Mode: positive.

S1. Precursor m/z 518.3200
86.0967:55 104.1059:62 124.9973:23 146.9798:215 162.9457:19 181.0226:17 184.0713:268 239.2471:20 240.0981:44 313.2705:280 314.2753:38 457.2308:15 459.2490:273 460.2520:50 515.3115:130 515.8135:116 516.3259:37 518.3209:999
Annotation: The ion is C24H50NNaO7P+. Class: Glycerophospholipids. RT = 442 s.
Peak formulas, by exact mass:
- 518.3209 = C24H50NNaO7P+ precursor
- 459.2490 = C21H41NaO7P+ (C3H9N lost)
- 313.2705 = C19H37O3+
- 146.9798 = C2H5NaO4P+
- 104.1059 = C5H14NO+
- 86.0967 = C5H12N+

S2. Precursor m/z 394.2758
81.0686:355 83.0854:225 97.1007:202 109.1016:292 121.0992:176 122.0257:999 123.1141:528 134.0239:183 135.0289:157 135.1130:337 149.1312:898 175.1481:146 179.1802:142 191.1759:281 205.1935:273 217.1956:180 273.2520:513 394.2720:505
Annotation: Likely formula C23H39NO2S ([M+H]+, ion C23H40NO2S+). Class: Prenol lipids. RT = 457 s.
Peak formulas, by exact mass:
- 394.2720 = C23H40NO2S+ precursor
- 205.1935 = C15H25+
- 191.1759 = C14H23+
- 149.1312 = C11H17+
- 134.0239 = C7H4NO2+
- 123.1141 = C9H15+
- 122.0257 = C3H8NO2S+
- 121.0992 = C9H13+
- 109.1016 = C8H13+
- 97.1007 = C7H13+
- 83.0854 = C6H11+
- 81.0686 = C6H9+
Candidates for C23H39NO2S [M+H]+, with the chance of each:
- S-geranylgeranyl-cysteine, CC(C)=CCCC(C)=CCCC(C)=CCCC(C)=CCSCC(N)C(=O)O 0.45
- CC(C)=CCCC(C)=CCC(C=C(C)CCC=C(C)C)SCC(N)C(=O)O 0.06
- CC(C)=CCCC(C)=CCCC(C)=CCCC(C)=CCNC(CS)C(=O)O 0.06
- something else 0.43

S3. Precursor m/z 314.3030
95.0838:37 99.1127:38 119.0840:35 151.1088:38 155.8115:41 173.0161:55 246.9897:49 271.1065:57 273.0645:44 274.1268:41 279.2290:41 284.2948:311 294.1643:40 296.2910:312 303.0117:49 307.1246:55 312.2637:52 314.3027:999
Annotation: The ion is C19H40NO2+. RT = 461 s.
Peak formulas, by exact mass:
- 314.3027 = C19H40NO2+ precursor
- 296.2910 = C19H38NO+ (H2O lost)
- 284.2948 = C18H38NO+ (CH2O lost)
- 151.1088 = C10H15O+
- 119.0840 = C9H11+
- 95.0838 = C7H11+

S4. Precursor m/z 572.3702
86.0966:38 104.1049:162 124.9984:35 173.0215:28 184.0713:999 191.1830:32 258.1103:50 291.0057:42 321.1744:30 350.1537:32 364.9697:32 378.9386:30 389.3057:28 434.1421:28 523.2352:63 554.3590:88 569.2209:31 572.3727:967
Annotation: Fragments are those of a lysophosphatidylcholine. Mass fits LPC 22:4, C30H54NO7P, as [M+H]+. RT = 476 s.
Peak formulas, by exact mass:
- 572.3727 = C30H55NO7P+ precursor
- 554.3590 = C30H53NO6P+ (H2O lost)
- 184.0713 = C5H15NO4P+
- 104.1049 = C5H14NO+

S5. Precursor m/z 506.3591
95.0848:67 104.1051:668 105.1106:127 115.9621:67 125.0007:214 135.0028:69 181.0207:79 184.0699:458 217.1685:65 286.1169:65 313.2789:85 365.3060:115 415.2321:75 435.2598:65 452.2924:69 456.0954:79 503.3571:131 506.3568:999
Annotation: The ion is C26H53NO6P+. Class: Glycerophospholipids. RT = 484 s.
Peak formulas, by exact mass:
- 506.3568 = C26H53NO6P+ precursor
- 365.3060 = C23H41O3+
- 184.0699 = C5H15NO4P+
- 104.1051 = C5H14NO+
- 95.0848 = C7H11+

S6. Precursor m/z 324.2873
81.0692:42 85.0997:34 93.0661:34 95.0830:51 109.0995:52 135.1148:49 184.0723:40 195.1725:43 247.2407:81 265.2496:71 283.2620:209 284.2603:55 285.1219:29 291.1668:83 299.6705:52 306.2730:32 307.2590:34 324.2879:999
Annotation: The ion is C20H38NO2+. RT = 508 s.
Peak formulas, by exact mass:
- 324.2879 = C20H38NO2+ precursor
- 307.2590 = C20H35O2+ (NH3 lost)
- 306.2730 = C20H36NO+ (H2O lost)
- 283.2620 = C18H35O2+ (C2H3N lost)
- 265.2496 = C18H33O+ (C2H5NO lost)
- 247.2407 = C18H31+ (C2H7NO2 lost)
- 195.1725 = C13H23O+
- 135.1148 = C10H15+
- 109.0995 = C8H13+
- 95.0830 = C7H11+
- 85.0997 = C6H13+
- 81.0692 = C6H9+

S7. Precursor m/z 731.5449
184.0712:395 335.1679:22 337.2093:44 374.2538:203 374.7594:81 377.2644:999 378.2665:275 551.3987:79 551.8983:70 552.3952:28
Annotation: Unknown. RT = 549 s

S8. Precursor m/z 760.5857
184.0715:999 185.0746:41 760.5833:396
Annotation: Likely formula C42H82NO8P ([M+H]+, ion C42H83NO8P+). Class: Glycerophospholipids. RT = 561 s.
Peak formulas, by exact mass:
- 760.5833 = C42H83NO8P+ precursor
- 184.0715 = C5H15NO4P+

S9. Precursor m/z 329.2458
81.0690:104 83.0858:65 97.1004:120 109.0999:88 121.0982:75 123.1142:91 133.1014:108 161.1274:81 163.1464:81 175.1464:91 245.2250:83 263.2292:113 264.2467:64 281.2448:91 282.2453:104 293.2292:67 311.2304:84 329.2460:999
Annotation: The ion is C22H33O2+. RT = 578 s.
Peak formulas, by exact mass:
- 329.2460 = C22H33O2+ precursor
- 245.2250 = C18H29+ (C4H4O2 lost)
- 175.1464 = C13H19+
- 163.1464 = C12H19+
- 133.1014 = C10H13+
- 123.1142 = C9H15+
- 109.0999 = C8H13+
- 97.1004 = C7H13+
- 83.0858 = C6H11+
- 81.0690 = C6H9+

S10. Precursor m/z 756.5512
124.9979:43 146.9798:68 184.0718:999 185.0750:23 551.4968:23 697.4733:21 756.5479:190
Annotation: Likely formula C42H78NO8P ([M+H]+, ion C42H79NO8P+). Class: Glycerophospholipids. RT = 588 s.
Peak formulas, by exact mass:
- 756.5479 = C42H79NO8P+ precursor
- 184.0718 = C5H15NO4P+
- 124.9979 = C2H6O4P+

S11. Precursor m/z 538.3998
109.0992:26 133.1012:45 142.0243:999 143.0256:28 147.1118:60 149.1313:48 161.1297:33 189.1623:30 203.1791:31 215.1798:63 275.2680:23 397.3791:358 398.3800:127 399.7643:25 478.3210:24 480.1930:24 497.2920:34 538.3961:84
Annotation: Likely formula C31H56NO4P ([M+H]+, ion C31H57NO4P+). Class: Steroids and steroid derivatives. RT = 597 s.
Peak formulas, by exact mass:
- 538.3961 = C31H57NO4P+ precursor
- 397.3791 = C29H49+
- 215.1798 = C16H23+
- 149.1313 = C11H17+
- 142.0243 = C2H9NO4P+
- 133.1012 = C10H13+
Candidates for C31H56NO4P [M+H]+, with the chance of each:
- CCC(CCC(C)C1CCC2C3CC=C4CC(OP(=O)(O)OCCN)CCC4(C)C3CCC12C)C(C)C 0.30
- something else 0.70

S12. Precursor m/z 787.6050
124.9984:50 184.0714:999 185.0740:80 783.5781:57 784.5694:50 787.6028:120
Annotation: Not annotated. RT = 609 s

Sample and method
Organism: Mus musculus
Acquired on: maXis
Antibiotics: none
Extract: ethanol-water (9:1)
Time: 6 months
Material: feces
Method: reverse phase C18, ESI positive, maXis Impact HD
Strain: C57Bl/6
Treatment: normal chow diet
Genotype: wild type
Project: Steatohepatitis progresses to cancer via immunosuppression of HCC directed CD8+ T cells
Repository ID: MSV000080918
